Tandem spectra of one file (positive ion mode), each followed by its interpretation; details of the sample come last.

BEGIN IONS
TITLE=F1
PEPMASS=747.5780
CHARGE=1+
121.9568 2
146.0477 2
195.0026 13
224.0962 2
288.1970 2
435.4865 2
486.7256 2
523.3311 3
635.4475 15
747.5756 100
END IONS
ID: Unknown. RT 7.2 min.

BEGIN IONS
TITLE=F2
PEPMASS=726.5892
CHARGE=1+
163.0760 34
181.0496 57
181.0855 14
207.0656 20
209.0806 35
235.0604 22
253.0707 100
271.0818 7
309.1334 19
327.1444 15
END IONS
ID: No confident match or formula. RT 7.5 min.

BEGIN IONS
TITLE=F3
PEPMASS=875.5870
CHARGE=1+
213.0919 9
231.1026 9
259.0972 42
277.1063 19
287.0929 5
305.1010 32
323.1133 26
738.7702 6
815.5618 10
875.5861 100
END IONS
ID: Unassigned. RT 7.0 min.

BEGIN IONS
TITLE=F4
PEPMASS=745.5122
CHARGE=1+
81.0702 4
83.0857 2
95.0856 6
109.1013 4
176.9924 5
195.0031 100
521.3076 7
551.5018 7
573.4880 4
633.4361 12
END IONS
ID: No annotation. RT 7.5 min.

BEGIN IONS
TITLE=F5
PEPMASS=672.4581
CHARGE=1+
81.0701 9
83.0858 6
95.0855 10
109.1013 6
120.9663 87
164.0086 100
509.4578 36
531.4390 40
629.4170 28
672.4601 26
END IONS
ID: [M+Na]+ of PE 29:0, C34H68NO8P. RT 7.7 min.
Fragment ions: 81.0701 C6H9+ | 83.0858 C6H11+ | 95.0855 C7H11+ | 109.1013 C8H13+ | 164.0086 C2H8NNaO4P+ | 509.4578 C32H61O4+ | 531.4390 C32H60NaO4+ | 629.4170 C32H63NaO8P+ (C2H5N lost) | 672.4601 C34H68NNaO8P+ precursor

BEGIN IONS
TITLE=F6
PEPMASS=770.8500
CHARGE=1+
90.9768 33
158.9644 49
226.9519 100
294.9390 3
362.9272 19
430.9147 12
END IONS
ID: No confident match or formula. RT 7.6 min.

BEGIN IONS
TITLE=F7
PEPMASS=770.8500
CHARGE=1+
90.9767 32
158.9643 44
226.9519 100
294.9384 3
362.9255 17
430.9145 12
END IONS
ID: Unknown. RT 7.3 min.

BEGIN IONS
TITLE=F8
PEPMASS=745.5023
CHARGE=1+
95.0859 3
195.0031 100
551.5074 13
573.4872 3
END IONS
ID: C38H75NaO10P+; most likely C38H75O10P as [M+Na]+. No structure assigned. Likely class: Glycerophospholipids. RT 6.8 min.
Fragment ions: 195.0031 C3H9NaO6P+

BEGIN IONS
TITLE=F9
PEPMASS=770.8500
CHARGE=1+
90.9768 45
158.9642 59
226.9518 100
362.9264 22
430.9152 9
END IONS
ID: No annotation. RT 7.3 min.

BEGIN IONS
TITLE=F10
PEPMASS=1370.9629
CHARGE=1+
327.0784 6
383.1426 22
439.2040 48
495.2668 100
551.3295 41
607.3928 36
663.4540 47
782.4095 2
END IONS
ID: Unknown. RT 7.6 min.

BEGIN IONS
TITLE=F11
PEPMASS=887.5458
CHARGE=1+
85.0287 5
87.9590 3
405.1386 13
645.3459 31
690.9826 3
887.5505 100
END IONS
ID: Not annotated. RT 6.8 min.

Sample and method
Species: Bacillus subtilis
Instrument: Q Exactive
Medium: LB
Material: whole cells
Genotype: wild type
Strain: NCBI 3610
Title: Bacilus subtilis fungus interaction II
MassIVE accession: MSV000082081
